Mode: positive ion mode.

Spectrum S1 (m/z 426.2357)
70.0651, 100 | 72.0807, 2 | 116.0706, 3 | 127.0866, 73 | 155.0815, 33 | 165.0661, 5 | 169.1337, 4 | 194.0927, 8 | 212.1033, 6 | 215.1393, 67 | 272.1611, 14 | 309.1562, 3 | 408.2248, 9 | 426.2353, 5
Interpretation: Likely formula C19H31N5O6 ([M+H]+, ion C19H32N5O6+). Class: Polypeptides. Confidence 0.93. Retention time: 2.5 min.
Fragment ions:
m/z 70.0651 C4H8N+
m/z 127.0866 C6H11N2O+
m/z 155.0815 C7H11N2O2+
m/z 165.0661 C8H9N2O2+
m/z 169.1337 C9H17N2O+
m/z 194.0927 C9H12N3O2+
m/z 212.1033 C9H14N3O3+
m/z 215.1393 C10H19N2O3+
m/z 272.1611 C12H22N3O4+ (loss of C7H10N2O2)
m/z 408.2248 C19H30N5O5+ (loss of H2O)
m/z 426.2353 precursor
Possible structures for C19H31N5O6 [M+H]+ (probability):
CC(C)C(NC(=O)C1CCCN1C(=O)C1CCCN1C(=O)CN)C(=O)NCC(=O)O (in silico), p=0.17
CC(C)C(NC(=O)C1CCCN1C(=O)CNC(=O)C1CCCN1C(=O)CN)C(=O)O (in silico), p=0.07
other, p=0.76

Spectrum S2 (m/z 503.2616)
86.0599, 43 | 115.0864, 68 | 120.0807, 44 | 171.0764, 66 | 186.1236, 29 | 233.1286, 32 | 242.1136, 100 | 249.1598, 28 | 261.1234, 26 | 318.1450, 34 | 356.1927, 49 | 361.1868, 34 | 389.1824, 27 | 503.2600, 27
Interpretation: Likely formula C24H34N6O6 ([M+H]+, ion C24H35N6O6+). Confidence 0.97. Retention time: 2.5 min.
Fragment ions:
m/z 86.0599 C4H8NO+
m/z 115.0864 C5H11N2O+
m/z 120.0807 C8H10N+
m/z 171.0764 C7H11N2O3+
m/z 186.1236 C8H16N3O2+
m/z 233.1286 C13H17N2O2+
m/z 242.1136 C10H16N3O4+
m/z 249.1598 C14H21N2O2+
m/z 261.1234 C14H17N2O3+
m/z 318.1450 C16H20N3O4+ (loss of C8H15N3O2)
m/z 356.1927 C15H26N5O5+ (loss of C9H9NO)
m/z 361.1868 C18H25N4O4+ (loss of C6H10N2O2)
m/z 389.1824 C19H25N4O5+ (loss of C5H10N2O)
m/z 503.2600 precursor

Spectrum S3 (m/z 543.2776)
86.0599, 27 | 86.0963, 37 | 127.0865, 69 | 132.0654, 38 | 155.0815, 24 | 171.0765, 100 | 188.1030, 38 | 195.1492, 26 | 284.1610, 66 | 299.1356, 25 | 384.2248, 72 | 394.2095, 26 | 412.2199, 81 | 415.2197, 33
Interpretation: Likely formula C23H38N6O9 ([M+H]+, ion C23H39N6O9+). Confidence 0.91. Retention time: 2.5 min.
Fragment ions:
m/z 86.0599 C4H8NO+
m/z 86.0963 C5H12N+
m/z 127.0865 C6H11N2O+
m/z 132.0654 C5H10NO3+
m/z 155.0815 C7H11N2O2+
m/z 171.0765 C7H11N2O3+
m/z 188.1030 C7H14N3O3+
m/z 195.1492 C11H19N2O+
m/z 284.1610 C13H22N3O4+
m/z 299.1356 C12H19N4O5+
m/z 384.2248 C17H30N5O5+ (loss of C6H9NO4)
m/z 394.2095 C18H28N5O5+ (loss of C5H11NO4)
m/z 412.2199 C18H30N5O6+ (loss of C5H9NO3)
m/z 415.2197 C18H31N4O7+ (loss of C5H8N2O2)

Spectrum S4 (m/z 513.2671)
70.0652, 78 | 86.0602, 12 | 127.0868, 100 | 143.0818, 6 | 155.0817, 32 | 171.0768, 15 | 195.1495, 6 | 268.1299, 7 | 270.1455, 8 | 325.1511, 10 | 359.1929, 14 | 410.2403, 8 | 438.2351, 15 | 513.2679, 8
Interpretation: Likely formula C22H36N6O8 ([M+H]+, ion C22H37N6O8+). Class: Polypeptides. Confidence 0.98. Retention time: 2.5 min.
Fragment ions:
m/z 70.0652 C4H8N+
m/z 86.0602 C4H8NO+
m/z 127.0868 C6H11N2O+
m/z 143.0818 C6H11N2O2+
m/z 155.0817 C7H11N2O2+
m/z 171.0768 C7H11N2O3+
m/z 195.1495 C11H19N2O+
m/z 268.1299 C12H18N3O4+
m/z 270.1455 C12H20N3O4+
m/z 325.1511 C14H21N4O5+ (loss of C8H16N2O3)
m/z 359.1929 C15H27N4O6+ (loss of C7H10N2O2)
m/z 410.2403 C19H32N5O5+ (loss of C3H5NO3)
m/z 438.2351 C20H32N5O6+ (loss of C2H5NO2)
m/z 513.2679 precursor

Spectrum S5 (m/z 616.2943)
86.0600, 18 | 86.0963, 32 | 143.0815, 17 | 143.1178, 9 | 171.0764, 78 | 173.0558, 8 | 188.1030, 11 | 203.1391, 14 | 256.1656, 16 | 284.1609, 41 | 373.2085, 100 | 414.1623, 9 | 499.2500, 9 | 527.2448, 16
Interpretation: Likely formula C25H41N7O11 ([M+H]+, ion C25H42N7O11+). Confidence 0.98. Retention time: 2.5 min.
Fragment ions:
m/z 86.0600 C4H8NO+
m/z 86.0963 C5H12N+
m/z 143.0815 C6H11N2O2+
m/z 143.1178 C7H15N2O+
m/z 171.0764 C7H11N2O3+
m/z 173.0558 C6H9N2O4+
m/z 188.1030 C7H14N3O3+
m/z 203.1391 C9H19N2O3+
m/z 256.1656 C12H22N3O3+
m/z 414.1623 C16H24N5O8+
m/z 499.2500 C21H35N6O8+ (loss of C4H7NO3)
m/z 527.2448 C22H35N6O9+ (loss of C3H7NO2)

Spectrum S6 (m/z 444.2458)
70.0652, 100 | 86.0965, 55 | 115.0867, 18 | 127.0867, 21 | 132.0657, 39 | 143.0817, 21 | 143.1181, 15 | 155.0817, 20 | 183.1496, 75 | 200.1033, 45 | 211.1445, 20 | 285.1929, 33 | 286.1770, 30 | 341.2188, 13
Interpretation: Likely formula C19H33N5O7 ([M+H]+, ion C19H34N5O7+). Class: Polypeptides. Confidence 0.96. Retention time: 2.5 min.
Fragment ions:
m/z 70.0652 C4H8N+
m/z 86.0965 C5H12N+
m/z 115.0867 C5H11N2O+
m/z 127.0867 C6H11N2O+
m/z 132.0657 C5H10NO3+
m/z 143.0817 C6H11N2O2+
m/z 143.1181 C7H15N2O+
m/z 155.0817 C7H11N2O2+
m/z 183.1496 C10H19N2O+
m/z 200.1033 C8H14N3O3+
m/z 211.1445 C11H19N2O2+
m/z 285.1929 C13H25N4O3+ (loss of C6H9NO4)
m/z 286.1770 C13H24N3O4+ (loss of C6H10N2O3)
m/z 341.2188 C16H29N4O4+ (loss of C3H5NO3)

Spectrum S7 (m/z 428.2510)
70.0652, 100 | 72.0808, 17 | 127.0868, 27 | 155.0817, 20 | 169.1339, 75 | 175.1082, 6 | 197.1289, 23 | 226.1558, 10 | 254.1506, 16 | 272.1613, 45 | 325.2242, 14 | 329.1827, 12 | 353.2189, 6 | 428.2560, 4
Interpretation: Likely formula C19H33N5O6 ([M+H]+, ion C19H34N5O6+). Class: Polypeptides. Confidence 0.99. Retention time: 2.5 min.
Fragment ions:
m/z 70.0652 C4H8N+
m/z 72.0808 C4H10N+
m/z 127.0868 C6H11N2O+
m/z 155.0817 C7H11N2O2+
m/z 169.1339 C9H17N2O+
m/z 175.1082 C7H15N2O3+
m/z 197.1289 C10H17N2O2+
m/z 226.1558 C11H20N3O2+
m/z 254.1506 C12H20N3O3+ (loss of C7H14N2O3)
m/z 272.1613 C12H22N3O4+ (loss of C7H12N2O2)
m/z 325.2242 C16H29N4O3+ (loss of C3H5NO3)
m/z 329.1827 C14H25N4O5+ (loss of C5H9NO)
m/z 353.2189 C17H29N4O4+ (loss of C2H5NO2)
Possible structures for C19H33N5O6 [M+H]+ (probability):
CC(C)C(N)C(=O)NCC(=O)N1CCCC1C(=O)NC(C(=O)NCC(=O)O)C(C)C (in silico), p=0.15
CC(C)C(N)C(=O)N1CCCC1C(=O)NCC(=O)NC(C(=O)NCC(=O)O)C(C)C, p=0.10
other, p=0.75

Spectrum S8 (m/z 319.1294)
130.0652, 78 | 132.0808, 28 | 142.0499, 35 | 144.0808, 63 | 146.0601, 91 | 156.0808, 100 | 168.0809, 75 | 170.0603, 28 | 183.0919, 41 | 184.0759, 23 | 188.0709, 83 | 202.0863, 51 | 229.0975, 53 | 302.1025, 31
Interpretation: Ion formula C16H19N2O5+; adduct and structure open. Confidence 0.96. Retention time: 2.5 min.
Fragment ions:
m/z 130.0652 C9H8N+ (loss of C7H11NO5)
m/z 132.0808 C9H10N+ (loss of C7H9NO5)
m/z 142.0499 C6H8NO3+ (loss of C10H11NO2)
m/z 144.0808 C10H10N+ (loss of C6H9NO5)
m/z 146.0601 C9H8NO+ (loss of C7H11NO4)
m/z 156.0808 C11H10N+ (loss of C5H9NO5)
m/z 168.0809 C12H10N+ (loss of C4H9NO5)
m/z 170.0603 C11H8NO+ (loss of C5H11NO4)
m/z 183.0919 C12H11N2+ (loss of C4H8O5)
m/z 184.0759 C12H10NO+ (loss of C4H9NO4)
m/z 188.0709 C11H10NO2+ (loss of C5H9NO3)
m/z 202.0863 C12H12NO2+ (loss of C4H7NO3)
m/z 229.0975 C13H13N2O2+ (loss of C3H6O3)
m/z 302.1025 C16H16NO5+ (loss of NH3)

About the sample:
Organism: Burkholderia
Acquired on: Orbitrap ID-X
Extract: butanol
Method: Orbitrap ID-X LC-MS/MS
Medium: 2S4G
Title: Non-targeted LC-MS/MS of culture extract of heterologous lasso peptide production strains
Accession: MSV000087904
